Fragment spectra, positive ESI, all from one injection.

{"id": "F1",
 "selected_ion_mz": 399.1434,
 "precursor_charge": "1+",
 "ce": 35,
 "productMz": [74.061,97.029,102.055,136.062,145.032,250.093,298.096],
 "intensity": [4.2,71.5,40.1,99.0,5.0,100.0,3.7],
 "annotation": ["","C5H5O2+","C4H8NO2+","C5H6N5+ protonated adenine","","C10H12N5O3+ (*CC1OC(n2cnc3c(N)ncnc32)C(O)C1O)","C11H16N5O3S+"]}
Result: Neutral formula C15H22N6O5S ([M+H]+); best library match S-adenosyl-L-methionine, SMILES C[S+](CCC(N)C(=O)[O-])CC1OC(n2cnc3c(N)ncnc32)C(O)C1O. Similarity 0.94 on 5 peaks. Eluted at 503 s.

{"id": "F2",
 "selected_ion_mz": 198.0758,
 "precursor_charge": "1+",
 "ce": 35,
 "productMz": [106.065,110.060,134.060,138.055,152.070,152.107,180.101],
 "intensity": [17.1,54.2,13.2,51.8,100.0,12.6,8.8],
 "annotation": ["C7H8N+","C6H8NO+","C8H8NO+","C7H8NO2+","C8H10NO2+","",""]}
Result: Ion formula C9H12NO4+; adduct and structure open. (p = 0.99). Eluted at 552 s.

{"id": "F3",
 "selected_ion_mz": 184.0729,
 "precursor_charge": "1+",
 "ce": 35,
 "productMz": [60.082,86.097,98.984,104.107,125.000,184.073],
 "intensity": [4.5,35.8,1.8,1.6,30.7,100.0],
 "annotation": ["C3H10N+","C5H12N+","H4O4P+","C5H14NO+","C2H6O4P+","C5H15NO4P+ (precursor)"]}
Result: Ion formula C5H15NO4P+; adduct and structure open. May be an in-source fragment. (p = 1.00). Eluted at 484 s.

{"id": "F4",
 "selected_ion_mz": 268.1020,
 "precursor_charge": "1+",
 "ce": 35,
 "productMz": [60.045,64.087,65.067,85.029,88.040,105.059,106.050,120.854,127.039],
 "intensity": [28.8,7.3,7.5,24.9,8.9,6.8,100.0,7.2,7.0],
 "annotation": ["C2H6NO+","","","C4H5O2+","C3H6NO2+","","C3H8NO3+","","C6H7O3+"]}
Result: Ion formula C9H18NO8+; adduct and structure open. (p = 1.00). Eluted at 526 s.

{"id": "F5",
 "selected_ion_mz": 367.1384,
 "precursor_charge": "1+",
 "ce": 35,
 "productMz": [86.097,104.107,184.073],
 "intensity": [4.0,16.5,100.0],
 "annotation": ["","C5H14NO+","C5H15NO4P+"]}
Result: Ion formula C10H29N2O8P2+; adduct and structure open. This ion alone may not settle the call. (p = 0.98). Eluted at 487 s.

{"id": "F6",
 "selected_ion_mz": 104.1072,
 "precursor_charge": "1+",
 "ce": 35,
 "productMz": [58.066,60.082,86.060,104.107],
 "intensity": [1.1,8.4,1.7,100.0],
 "annotation": ["C3H8N+ dimethyliminium","C3H10N+ protonated trimethylamine","","C5H14NO+ (precursor)"]}
Result: Best structure, with high confidence: Choline, C[N+](C)(C)CCO (C5H14NO, [M]+). Class: Organonitrogen compounds. (p = 0.92). Eluted at 656 s.
Candidates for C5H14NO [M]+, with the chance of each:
Choline, C[N+](C)(C)CCO, p=0.92
not listed, p=0.08

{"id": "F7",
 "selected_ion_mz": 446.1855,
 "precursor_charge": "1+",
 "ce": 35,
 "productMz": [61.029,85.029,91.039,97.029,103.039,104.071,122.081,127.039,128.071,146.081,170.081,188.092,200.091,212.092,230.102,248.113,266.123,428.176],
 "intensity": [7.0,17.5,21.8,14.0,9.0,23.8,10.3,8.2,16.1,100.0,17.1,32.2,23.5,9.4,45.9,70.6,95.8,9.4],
 "annotation": ["C2H5O2+","C4H5O2+","C3H7O3+","C5H5O2+","C4H7O3+","C4H10NO2+","C4H12NO3+","C6H7O3+","C6H10NO2+","C6H12NO3+","C8H12NO3+","C8H14NO4+","C9H14NO4+","C10H14NO4+","C10H16NO5+","C10H18NO6+","C10H20NO7+","C16H30NO12+"]}
Result: Ion formula C16H32NO13+; adduct and structure open. Class: Organooxygen compounds. (p = 1.00). Eluted at 459 s.

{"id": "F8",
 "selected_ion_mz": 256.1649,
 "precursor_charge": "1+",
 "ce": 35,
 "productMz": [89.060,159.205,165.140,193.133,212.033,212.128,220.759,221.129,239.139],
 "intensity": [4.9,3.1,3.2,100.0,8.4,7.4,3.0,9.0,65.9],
 "annotation": ["","","","C11H17N2O+","","C11H18NO3+","","C12H17N2O2+","C12H19N2O3+"]}
Result: Ion C12H22N3O3+, likely [M+NH4]+ of C12H18N2O3; structure open. (p = 0.94). Eluted at 646 s.

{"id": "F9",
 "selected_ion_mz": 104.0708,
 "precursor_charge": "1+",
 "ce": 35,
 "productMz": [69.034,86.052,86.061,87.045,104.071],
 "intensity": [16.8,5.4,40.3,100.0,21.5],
 "annotation": ["C4H5O+","","C4H8NO+","C4H7O2+","C4H10NO2+ (precursor)"]}
Result: Ion formula C4H10NO2+; adduct and structure open. (p = 1.00). Eluted at 463 s.

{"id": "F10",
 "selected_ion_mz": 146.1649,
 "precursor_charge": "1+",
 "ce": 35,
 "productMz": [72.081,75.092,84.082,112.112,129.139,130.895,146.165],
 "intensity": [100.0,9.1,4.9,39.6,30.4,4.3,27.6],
 "annotation": ["C4H10N+ (*CCCCN)","C3H11N2+","","","C7H17N2+","","C7H20N3+ (precursor)"]}
Result: [M+H]+, C7H19N3, NCCCCNCCCN, spermidine [level 2]. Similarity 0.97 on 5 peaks. Eluted at 660 s.

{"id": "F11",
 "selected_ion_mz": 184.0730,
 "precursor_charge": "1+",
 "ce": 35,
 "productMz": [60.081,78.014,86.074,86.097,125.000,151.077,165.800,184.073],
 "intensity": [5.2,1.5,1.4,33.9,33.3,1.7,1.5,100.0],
 "annotation": ["C3H10N+ protonated trimethylamine","","","C5H12N+","C2H6O4P+","","","C5H15NO4P+ (precursor)"]}
Result: Best structure, with high confidence: Phosphocholine, C[N+](C)(C)CCOP(=O)([O-])O (C5H15NO4P, [M]+). (p = 0.95). Eluted at 645 s.
Candidates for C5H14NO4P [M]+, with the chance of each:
Phosphocholine, C[N+](C)(C)CCOP(=O)([O-])O, p=0.95
not listed, p=0.05

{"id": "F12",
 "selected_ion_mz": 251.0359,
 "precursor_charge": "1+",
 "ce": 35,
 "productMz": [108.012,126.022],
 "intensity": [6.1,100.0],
 "annotation": ["C2H6NO2S+","C2H8NO3S+"]}
Result: Ion formula C4H15N2O6S2+; adduct and structure open. (p = 0.94). Eluted at 447 s.

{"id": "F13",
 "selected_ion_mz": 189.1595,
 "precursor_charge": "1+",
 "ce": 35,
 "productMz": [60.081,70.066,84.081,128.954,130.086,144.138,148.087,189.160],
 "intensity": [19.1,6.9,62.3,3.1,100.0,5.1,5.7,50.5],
 "annotation": ["C3H10N+","C4H8N+","C5H10N+","","C6H12NO2+","C8H18NO+","","C9H21N2O2+ (precursor)"]}
Result: Ion formula C9H21N2O2+; adduct and structure open. (p = 1.00). Eluted at 677 s.

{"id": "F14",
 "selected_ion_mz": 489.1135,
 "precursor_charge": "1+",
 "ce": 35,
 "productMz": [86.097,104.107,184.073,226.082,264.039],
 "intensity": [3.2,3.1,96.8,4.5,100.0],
 "annotation": ["C5H12N+","C5H14NO+ choline","C5H15NO4P+ phosphocholine head group","C9H12N3O4+ (*CC1OC(n2ccc(N)nc2=O)C(O)C1O)",""]}
Result: Putatively Citicoline (C14H26N4O11P2, [M+H]+): C[N+](C)(C)CCOP(=O)(O)OP(=O)([O-])OCC1OC(n2ccc(N)nc2=O)C(O)C1O. Eluted at 488 s.

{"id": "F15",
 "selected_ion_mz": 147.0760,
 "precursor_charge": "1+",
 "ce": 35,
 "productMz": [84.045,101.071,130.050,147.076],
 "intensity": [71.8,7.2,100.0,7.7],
 "annotation": ["C4H6NO+","C4H9N2O+","C5H8NO3+","C5H11N2O3+ (precursor)"]}
Result: Putatively Glutamine (C5H10N2O3, [M+H]+): N=C(O)CCC(N)C(=O)O Isomers are not excluded. Eluted at 450 s.

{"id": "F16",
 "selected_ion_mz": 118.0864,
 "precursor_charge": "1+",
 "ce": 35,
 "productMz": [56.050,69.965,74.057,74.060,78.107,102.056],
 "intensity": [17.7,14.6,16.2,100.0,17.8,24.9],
 "annotation": ["C3H6N+","","","C3H8NO+","","C4H8NO2+"]}
Result: Ion formula C5H12NO2+; adduct and structure open. (p = 0.99). Eluted at 687 s.

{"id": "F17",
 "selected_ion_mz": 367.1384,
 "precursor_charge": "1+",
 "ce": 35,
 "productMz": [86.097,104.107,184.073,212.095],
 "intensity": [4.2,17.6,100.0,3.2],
 "annotation": ["C5H12N+","C5H14NO+","C5H15NO4P+",""]}
Result: Ion formula C10H29N2O8P2+; adduct and structure open. This ion alone may not settle the call. (p = 0.98). Eluted at 465 s.

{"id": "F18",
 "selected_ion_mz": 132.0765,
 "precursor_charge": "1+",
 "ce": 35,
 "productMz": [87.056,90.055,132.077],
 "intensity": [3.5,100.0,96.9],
 "annotation": ["","C3H8NO2+","C4H10N3O2+ (precursor)"]}
Result: Ion formula C4H10N3O2+; adduct and structure open. Class: Carboxylic acids and derivatives. (p = 1.00). Eluted at 447 s.

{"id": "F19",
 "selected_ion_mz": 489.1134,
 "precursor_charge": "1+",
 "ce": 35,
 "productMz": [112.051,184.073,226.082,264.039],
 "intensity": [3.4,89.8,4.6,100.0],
 "annotation": ["C4H6N3O+ (*n1ccc(N)nc1=O)","C5H15NO4P+ phosphocholine head group","C9H12N3O4+ (*CC1OC(n2ccc(N)nc2=O)C(O)C1O)",""]}
Result: Neutral formula C14H26N4O11P2 ([M+H]+); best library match Citicoline, SMILES C[N+](C)(C)CCOP(=O)(O)OP(=O)([O-])OCC1OC(n2ccc(N)nc2=O)C(O)C1O. Eluted at 510 s.

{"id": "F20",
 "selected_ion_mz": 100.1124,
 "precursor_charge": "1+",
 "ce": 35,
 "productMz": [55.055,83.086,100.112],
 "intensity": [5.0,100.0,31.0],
 "annotation": ["C4H7+","C6H11+","C6H14N+ (precursor)"]}
Result: Ion formula C6H14N+; adduct and structure open. (p = 1.00). Eluted at 691 s.

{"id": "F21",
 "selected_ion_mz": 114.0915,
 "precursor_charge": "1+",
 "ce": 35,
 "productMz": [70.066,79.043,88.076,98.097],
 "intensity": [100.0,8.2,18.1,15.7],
 "annotation": ["C4H8N+","","C4H10NO+",""]}
Result: Ion formula C6H12NO+; adduct and structure open. (p = 0.92). Eluted at 598 s.
Candidates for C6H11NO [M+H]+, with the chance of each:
2,4,5-trimethyl-2,5-dihydro-1,3-oxazole, CC1=NC(C)OC1C, p=0.26
not listed, p=0.74

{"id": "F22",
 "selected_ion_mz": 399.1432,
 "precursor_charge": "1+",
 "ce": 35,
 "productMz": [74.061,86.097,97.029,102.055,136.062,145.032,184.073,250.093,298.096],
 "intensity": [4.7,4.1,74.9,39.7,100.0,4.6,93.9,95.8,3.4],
 "annotation": ["C3H8NO+","","C5H5O2+","C4H8NO2+","C5H6N5+","C6H9O2S+","","C10H12N5O3+","C11H16N5O3S+"]}
Result: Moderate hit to S-adenosyl-L-methionine, C[S+](CCC(N)C(=O)[O-])CC1OC(n2cnc3c(N)ncnc32)C(O)C1O; C15H22N6O5S as [M+H]+. The formula is firmer than the structure. Eluted at 481 s.

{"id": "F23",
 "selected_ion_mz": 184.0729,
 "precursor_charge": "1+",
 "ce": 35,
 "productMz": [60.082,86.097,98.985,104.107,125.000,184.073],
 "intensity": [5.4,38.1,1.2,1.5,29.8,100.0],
 "annotation": ["C3H10N+","C5H12N+","","","C2H6O4P+","C5H15NO4P+ (precursor)"]}
Result: Ion formula C5H15NO4P+; adduct and structure open. (p = 1.00). Eluted at 453 s.

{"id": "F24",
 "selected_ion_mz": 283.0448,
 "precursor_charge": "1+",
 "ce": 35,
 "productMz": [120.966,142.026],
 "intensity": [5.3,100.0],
 "annotation": ["","C2H9NO4P+"]}
Result: Ion formula C4H17N2O8P2+; adduct and structure open. (p = 0.93). Eluted at 542 s.

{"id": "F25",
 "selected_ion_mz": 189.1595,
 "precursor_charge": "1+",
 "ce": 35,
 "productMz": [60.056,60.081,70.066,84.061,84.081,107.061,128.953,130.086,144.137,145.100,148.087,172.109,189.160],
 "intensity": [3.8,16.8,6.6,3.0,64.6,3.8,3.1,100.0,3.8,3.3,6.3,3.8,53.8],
 "annotation": ["","C3H10N+","C4H8N+","","C5H10N+","","","C6H12NO2+","","","","","C9H21N2O2+ (precursor)"]}
Result: Ion formula C9H21N2O2+; adduct and structure open. (p = 1.00). Eluted at 649 s.

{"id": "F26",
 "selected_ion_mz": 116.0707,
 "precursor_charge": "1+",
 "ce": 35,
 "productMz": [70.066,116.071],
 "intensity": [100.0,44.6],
 "annotation": ["C4H8N+","C5H10NO2+ (precursor)"]}
Result: Ion formula C5H10NO2+; adduct and structure open. Class: Carboxylic acids and derivatives. (p = 0.98). Eluted at 674 s.
Candidates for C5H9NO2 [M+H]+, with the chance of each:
Proline, O=C(O)C1CCCN1, p=0.32
not listed, p=0.68

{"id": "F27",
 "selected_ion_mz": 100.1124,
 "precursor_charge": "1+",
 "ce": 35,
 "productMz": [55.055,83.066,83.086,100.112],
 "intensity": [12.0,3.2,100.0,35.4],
 "annotation": ["C4H7+","","C6H11+","C6H14N+ (precursor)"]}
Result: Ion formula C6H14N+; adduct and structure open. (p = 1.00). Eluted at 667 s.

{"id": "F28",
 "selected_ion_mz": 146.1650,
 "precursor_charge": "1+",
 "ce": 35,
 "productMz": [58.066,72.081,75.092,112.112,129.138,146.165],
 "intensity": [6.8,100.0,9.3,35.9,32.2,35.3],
 "annotation": ["C3H8N+","C4H10N+ (*CCCCN)","C3H11N2+","","C7H17N2+","C7H20N3+ (precursor)"]}
Result: [M+H]+ of spermidine (C7H19N3); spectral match. C(CN)CCNCCCN. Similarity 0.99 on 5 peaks. Eluted at 688 s.

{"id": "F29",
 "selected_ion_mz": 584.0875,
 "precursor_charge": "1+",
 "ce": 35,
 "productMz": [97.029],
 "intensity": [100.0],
 "annotation": ["C5H5O2+"]}
Result: Putatively Uridine diphosphate glucose (C15H24N2O17P2, [M+NH4]+): O=c1nc(O)ccn1C1OC(COP(=O)(O)OP(=O)(O)OC2OC(CO)C(O)C(O)C2O)C(O)C1O No standard was run, so an isomer is possible. Eluted at 565 s.

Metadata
Source: Mus musculus
Mass spectrometer: Thermo Q Exactive Orbitrap
Genotype: Akita diabetic dam
Material: fetal heart
Treatment: 13C-glucose infusion of dam for 3 hours
Time: embryonic day 12
Health: diabetic pregnancy (hyperglycemic)
Dataset: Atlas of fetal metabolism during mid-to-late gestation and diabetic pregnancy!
